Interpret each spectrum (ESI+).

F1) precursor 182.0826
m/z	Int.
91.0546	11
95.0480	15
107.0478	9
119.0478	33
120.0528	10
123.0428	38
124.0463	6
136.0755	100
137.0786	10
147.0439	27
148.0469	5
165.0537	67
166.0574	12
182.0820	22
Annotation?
Composition C9H12NO3+; not identified further. RT = 0.4 min.
Peak assignments: m/z 182.0820 precursor | m/z 165.0537 C9H9O3+ (NH3 lost) | m/z 147.0439 C9H7O2+ (H2O + NH3 lost) | m/z 136.0755 C8H10NO+ (CH2O2 lost) | m/z 123.0428 C7H7O2+ (C2H5NO lost) | m/z 119.0478 C8H7O+ (CH5NO2 lost) | m/z 107.0478 C7H7O+ (C2H5NO2 lost) | m/z 95.0480 C6H7O+ (C3H5NO2 lost) | m/z 91.0546 C7H7+ (C2H5NO3 lost)

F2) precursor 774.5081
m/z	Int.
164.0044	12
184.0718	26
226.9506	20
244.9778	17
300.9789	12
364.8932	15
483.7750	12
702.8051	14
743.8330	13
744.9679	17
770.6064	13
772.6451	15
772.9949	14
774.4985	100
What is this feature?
PC 36:8, C44H72NO8P, [M+H]+; phosphatidylcholine by its class-specific fragments. Only the total of carbons and double bonds is known. RT = 12.8 min.
Peak assignments: m/z 774.4985 precursor | m/z 184.0718 C5H15NO4P+

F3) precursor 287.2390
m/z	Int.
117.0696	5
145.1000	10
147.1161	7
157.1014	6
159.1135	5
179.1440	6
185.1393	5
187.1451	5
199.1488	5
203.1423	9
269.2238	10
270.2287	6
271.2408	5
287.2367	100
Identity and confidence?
Composition C20H31O+; not identified further. RT = 12.4 min.
Peak assignments: m/z 287.2367 precursor | m/z 269.2238 C20H29+ (H2O lost) | m/z 203.1423 C14H19O+ (C6H12 lost) | m/z 199.1488 C15H19+ (C5H12O lost) | m/z 179.1440 C12H19O+ | m/z 157.1014 C12H13+ | m/z 147.1161 C11H15+ | m/z 145.1000 C11H13+ | m/z 117.0696 C9H9+
Structure candidates for C20H30O [M+H]+, most likely first: Dehydroabietinol, CC(C)c1ccc2c(c1)CCC1C(C)(CO)CCCC21C 23% | other 77%

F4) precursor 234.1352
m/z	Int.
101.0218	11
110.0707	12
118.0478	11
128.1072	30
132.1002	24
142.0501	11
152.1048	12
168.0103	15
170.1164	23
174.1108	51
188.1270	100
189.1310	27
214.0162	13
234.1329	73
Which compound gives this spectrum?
C10H20NO5+; most likely C10H19NO5 as [M+H]+. No structure assigned. RT = 0.5 min.
Peak assignments: m/z 234.1329 precursor | m/z 188.1270 C9H18NO3+ (CH2O2 lost) | m/z 174.1108 C8H16NO3+ (C2H4O2 lost) | m/z 170.1164 C9H16NO2+ (CH2O2 + H2O lost) | m/z 152.1048 C9H14NO+ (CH6O4 lost) | m/z 132.1002 C6H14NO2+ | m/z 128.1072 C7H14NO+ | m/z 118.0478 C4H8NO3+ | m/z 101.0218 C4H5O3+

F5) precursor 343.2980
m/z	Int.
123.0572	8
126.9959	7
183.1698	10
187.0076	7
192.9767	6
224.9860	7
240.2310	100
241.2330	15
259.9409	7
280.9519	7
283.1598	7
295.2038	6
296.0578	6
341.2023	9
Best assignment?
Composition C19H39N2O3+; not identified further. Likely class: Carboxylic acids and derivatives. RT = 7.0 min.
Peak assignments: m/z 240.2310 C15H30NO+

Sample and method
Source given for the study: mixed oral bacterial isolates
Mass spectrometer: maXis
Material: biofilm extract
Data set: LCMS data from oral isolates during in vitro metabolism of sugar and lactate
